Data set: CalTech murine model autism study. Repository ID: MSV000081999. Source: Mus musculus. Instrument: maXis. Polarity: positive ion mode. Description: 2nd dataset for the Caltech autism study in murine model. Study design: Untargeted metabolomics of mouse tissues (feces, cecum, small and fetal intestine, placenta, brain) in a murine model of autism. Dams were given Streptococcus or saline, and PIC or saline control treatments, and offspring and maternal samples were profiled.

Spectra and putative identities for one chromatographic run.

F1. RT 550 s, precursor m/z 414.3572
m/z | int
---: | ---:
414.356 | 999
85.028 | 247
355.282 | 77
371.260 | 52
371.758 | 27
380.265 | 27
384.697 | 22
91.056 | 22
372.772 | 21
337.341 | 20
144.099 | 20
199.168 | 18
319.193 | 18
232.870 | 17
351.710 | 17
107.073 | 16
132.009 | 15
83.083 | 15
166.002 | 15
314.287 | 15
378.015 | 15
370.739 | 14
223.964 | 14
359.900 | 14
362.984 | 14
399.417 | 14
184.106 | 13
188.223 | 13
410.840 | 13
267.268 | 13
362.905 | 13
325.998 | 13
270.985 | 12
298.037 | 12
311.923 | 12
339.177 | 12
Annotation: Lipid: CAR 17:0 (C24H47NO4, [M+H]+).
Annotated peaks: m/z 85.028 C4H5O2+; m/z 199.168 C12H23O2+; m/z 267.268 C18H35O+; m/z 355.282 C21H39O4+ (C3H9N lost); m/z 414.356 C24H48NO4+ precursor

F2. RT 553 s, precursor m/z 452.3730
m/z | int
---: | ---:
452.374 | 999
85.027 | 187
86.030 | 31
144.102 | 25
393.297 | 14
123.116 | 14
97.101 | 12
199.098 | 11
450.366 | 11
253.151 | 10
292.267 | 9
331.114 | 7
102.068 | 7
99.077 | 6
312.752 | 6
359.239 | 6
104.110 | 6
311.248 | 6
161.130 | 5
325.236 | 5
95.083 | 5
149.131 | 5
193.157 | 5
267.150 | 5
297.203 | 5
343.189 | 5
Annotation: Fragments are those of a acylcarnitine. Mass fits CAR 20:2, C27H49NO4, as [M+H]+.
Annotated peaks: m/z 85.027 C4H5O2+; m/z 97.101 C7H13+; m/z 123.116 C9H15+; m/z 144.102 C7H14NO2+; m/z 393.297 C24H41O4+ (C3H9N lost); m/z 452.374 C27H50NO4+ precursor

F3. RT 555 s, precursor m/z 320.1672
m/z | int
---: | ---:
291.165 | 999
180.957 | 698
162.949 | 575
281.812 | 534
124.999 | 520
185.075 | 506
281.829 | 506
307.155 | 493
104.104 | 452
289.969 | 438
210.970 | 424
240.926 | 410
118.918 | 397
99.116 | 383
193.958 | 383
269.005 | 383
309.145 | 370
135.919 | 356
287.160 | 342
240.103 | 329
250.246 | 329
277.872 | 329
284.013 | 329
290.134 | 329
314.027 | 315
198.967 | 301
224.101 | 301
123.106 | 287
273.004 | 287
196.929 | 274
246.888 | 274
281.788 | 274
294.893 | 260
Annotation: Not annotated.

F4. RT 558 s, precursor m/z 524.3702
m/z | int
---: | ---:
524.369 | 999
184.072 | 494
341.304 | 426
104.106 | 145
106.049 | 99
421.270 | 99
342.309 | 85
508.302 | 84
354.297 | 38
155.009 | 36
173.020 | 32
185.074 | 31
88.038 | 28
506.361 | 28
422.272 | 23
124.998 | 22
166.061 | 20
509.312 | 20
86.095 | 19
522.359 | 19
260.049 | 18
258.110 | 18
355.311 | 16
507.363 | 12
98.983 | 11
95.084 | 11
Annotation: [M+H]+ of LPC 18:0, C26H54NO7P (rule-based lipid annotation). The spectrum gives chain length, not branching or attachment site.
Annotated peaks: m/z 88.038 C3H6NO2+; m/z 104.106 C5H14NO+; m/z 106.049 C3H8NO3+; m/z 124.998 C2H6O4P+; m/z 155.009 C3H8O5P+; m/z 166.061 C5H13NO3P+; m/z 173.020 C3H10O6P+; m/z 184.072 C5H15NO4P+; m/z 341.304 C21H41O3+; m/z 354.297 C21H40NO3+; m/z 524.369 C26H55NO7P+ precursor

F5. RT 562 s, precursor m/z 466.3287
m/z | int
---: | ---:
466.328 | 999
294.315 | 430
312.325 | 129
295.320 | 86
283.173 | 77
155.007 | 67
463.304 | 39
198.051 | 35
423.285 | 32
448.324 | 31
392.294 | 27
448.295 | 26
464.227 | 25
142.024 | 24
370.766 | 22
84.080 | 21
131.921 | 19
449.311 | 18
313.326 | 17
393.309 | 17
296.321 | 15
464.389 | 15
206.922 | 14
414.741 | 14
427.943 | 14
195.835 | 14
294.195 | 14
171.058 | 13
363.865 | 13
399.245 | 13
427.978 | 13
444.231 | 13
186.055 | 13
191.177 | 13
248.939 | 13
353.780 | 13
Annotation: [M+H]+ of C23H48NO6P. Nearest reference: LPE O-18:1; the fit is partial.
Annotated peaks: m/z 198.051 C5H13NO5P+; m/z 294.315 C20H40N+; m/z 312.325 C20H42NO+; m/z 466.328 C23H49NO6P+ precursor

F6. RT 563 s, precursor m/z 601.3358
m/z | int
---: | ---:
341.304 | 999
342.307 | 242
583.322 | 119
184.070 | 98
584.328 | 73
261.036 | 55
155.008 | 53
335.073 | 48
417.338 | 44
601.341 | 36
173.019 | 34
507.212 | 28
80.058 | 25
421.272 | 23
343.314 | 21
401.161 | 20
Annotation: [M+H]+ of LPI 18:0, C27H53O12P. Confidence 0.90.
Annotated peaks: m/z 335.073 C9H20O11P+; m/z 341.304 C21H41O3+; m/z 583.322 C27H52O11P+ (H2O lost)

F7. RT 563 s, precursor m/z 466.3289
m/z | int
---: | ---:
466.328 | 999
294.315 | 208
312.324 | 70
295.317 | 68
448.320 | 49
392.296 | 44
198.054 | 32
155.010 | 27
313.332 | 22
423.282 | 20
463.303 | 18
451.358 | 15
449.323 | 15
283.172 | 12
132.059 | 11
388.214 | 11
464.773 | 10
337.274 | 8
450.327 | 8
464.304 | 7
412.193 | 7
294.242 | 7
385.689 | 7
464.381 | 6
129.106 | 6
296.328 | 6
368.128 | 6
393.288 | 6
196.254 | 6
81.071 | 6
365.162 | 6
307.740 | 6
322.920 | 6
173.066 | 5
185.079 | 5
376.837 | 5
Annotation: Ion C23H49NO6P+, likely [M+H]+ of C23H48NO6P; structure open. Confidence 0.93.
Annotated peaks: m/z 155.010 C3H8O5P+; m/z 294.315 C20H40N+; m/z 312.324 C20H42NO+; m/z 423.282 C21H44O6P+ (C2H5N lost); m/z 466.328 C23H49NO6P+ precursor
Possible structures for C23H48NO6P [M+H]+ (probability): CCCCCCCCC=CCCCCCCCCNCCOP(=O)(O)OCC(O)CO (in silico) 0.09; other 0.91

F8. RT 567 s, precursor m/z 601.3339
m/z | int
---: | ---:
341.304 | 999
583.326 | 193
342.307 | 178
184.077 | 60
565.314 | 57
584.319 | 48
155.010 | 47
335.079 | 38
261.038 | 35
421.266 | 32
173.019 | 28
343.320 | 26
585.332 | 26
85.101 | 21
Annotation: [M+H]+ of LPI 18:0, C27H53O12P. Confidence 0.92.
Annotated peaks: m/z 155.010 C3H8O5P+; m/z 341.304 C21H41O3+

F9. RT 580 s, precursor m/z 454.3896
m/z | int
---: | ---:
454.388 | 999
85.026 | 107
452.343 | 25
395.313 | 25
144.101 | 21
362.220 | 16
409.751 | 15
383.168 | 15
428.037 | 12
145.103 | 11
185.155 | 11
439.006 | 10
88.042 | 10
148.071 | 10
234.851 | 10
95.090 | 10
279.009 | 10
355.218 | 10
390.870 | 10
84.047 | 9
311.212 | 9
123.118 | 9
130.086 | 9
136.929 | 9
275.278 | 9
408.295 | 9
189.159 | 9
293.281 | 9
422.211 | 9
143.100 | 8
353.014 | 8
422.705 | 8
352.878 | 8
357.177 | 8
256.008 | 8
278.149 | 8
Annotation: [M+H]+ of CAR 20:1, C27H51NO4 (rule-based lipid annotation).
Annotated peaks: m/z 130.086 C6H12NO2+; m/z 144.101 C7H14NO2+; m/z 293.281 C20H37O+; m/z 395.313 C24H43O4+ (C3H9N lost); m/z 454.388 C27H52NO4+ precursor

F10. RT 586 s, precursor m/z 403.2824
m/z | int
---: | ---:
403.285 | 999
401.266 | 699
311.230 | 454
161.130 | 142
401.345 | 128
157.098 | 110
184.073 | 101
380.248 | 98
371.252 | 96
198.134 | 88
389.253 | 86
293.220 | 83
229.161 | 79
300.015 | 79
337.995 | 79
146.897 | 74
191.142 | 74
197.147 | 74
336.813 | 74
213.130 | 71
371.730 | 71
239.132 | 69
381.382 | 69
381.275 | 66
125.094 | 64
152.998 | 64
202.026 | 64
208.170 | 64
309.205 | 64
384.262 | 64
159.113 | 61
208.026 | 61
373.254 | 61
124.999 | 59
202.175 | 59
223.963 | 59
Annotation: No confident match or formula.

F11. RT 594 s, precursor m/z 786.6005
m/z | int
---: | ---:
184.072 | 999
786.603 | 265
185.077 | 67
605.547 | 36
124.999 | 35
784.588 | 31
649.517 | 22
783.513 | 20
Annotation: Fragments are those of a phosphatidylcholine. Mass fits PC 36:2, C44H84NO8P, as [M+H]+.
Annotated peaks: m/z 184.072 C5H15NO4P+; m/z 786.603 C44H85NO8P+ precursor

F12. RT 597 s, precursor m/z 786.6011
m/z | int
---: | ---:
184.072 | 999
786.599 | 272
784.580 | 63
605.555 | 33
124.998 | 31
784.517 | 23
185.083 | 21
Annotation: Fragments are those of a phosphatidylcholine. Mass fits PC 36:2, C44H84NO8P, as [M+H]+. Only the total of carbons and double bonds is known.
Annotated peaks: m/z 184.072 C5H15NO4P+; m/z 786.599 C44H85NO8P+ precursor

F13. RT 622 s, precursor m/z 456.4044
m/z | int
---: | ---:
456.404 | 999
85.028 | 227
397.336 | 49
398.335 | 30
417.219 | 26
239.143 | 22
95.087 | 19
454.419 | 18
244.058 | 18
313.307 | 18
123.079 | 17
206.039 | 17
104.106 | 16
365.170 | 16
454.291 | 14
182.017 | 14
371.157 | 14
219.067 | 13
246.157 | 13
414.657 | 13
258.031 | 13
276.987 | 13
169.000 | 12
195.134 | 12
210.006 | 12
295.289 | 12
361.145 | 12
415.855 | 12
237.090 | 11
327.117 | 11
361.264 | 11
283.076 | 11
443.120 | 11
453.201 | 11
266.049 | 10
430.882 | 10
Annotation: Ion formula C27H54NO4+; adduct and structure open. Confidence 0.98.
Annotated peaks: m/z 85.028 C4H5O2+; m/z 104.106 C5H14NO+; m/z 123.079 C8H11O+; m/z 313.307 C20H41O2+; m/z 456.404 C27H54NO4+ precursor

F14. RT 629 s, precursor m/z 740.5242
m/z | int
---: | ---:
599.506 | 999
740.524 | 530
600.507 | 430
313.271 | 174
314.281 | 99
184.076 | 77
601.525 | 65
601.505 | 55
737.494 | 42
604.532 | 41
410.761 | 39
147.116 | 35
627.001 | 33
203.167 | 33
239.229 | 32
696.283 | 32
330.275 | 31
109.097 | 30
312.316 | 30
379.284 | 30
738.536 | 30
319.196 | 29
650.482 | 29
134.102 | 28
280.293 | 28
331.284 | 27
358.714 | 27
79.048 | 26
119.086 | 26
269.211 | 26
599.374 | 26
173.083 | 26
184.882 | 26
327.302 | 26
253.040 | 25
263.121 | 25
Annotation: Precursor ion composition C41H75NO8P+; no structure assigned.
Annotated peaks: m/z 313.271 C19H37O3+; m/z 314.281 C22H36N+; m/z 740.524 C41H75NO8P+ precursor

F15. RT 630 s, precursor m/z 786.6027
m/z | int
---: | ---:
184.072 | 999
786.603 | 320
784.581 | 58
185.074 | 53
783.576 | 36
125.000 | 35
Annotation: phosphatidylcholine; PC 36:2; C44H84NO8P; [M+H]+.
Annotated peaks: m/z 184.072 C5H15NO4P+; m/z 786.603 C44H85NO8P+ precursor

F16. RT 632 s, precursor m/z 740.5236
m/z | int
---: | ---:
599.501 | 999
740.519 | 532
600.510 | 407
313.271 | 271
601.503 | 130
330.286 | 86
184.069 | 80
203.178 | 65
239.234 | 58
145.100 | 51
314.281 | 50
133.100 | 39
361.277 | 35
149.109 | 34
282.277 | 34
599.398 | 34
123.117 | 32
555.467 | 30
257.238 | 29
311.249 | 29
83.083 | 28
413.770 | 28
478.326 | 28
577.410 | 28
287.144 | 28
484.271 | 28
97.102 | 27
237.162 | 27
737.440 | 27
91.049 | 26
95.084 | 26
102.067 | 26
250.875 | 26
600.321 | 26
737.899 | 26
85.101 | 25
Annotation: Ion formula C41H75NO8P+; adduct and structure open. Confidence 1.00.
Annotated peaks: m/z 145.100 C11H13+; m/z 203.178 C15H23+; m/z 239.234 C16H31O+; m/z 313.271 C19H37O3+; m/z 314.281 C22H36N+; m/z 599.501 C39H67O4+; m/z 600.510 C35H71NO4P+; m/z 740.519 C41H75NO8P+ precursor

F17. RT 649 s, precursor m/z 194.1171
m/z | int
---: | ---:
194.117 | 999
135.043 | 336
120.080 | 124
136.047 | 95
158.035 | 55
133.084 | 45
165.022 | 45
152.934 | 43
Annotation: Ion C11H16NO2+, likely [M+H]+ of C11H15NO2; structure open. Confidence 0.94.
Annotated peaks: m/z 120.080 C8H10N+ (C3H6O2 lost); m/z 135.043 C8H7O2+ (C3H9N lost); m/z 194.117 C11H16NO2+ precursor

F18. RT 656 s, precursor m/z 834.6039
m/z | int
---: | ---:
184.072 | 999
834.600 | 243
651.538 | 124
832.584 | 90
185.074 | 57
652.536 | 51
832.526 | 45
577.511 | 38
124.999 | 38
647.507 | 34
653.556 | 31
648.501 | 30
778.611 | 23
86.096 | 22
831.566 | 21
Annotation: [M+H]+ of PC 40:6, C48H84NO8P. Confidence 0.94.
Annotated peaks: m/z 184.072 C5H15NO4P+; m/z 834.600 C48H85NO8P+ precursor
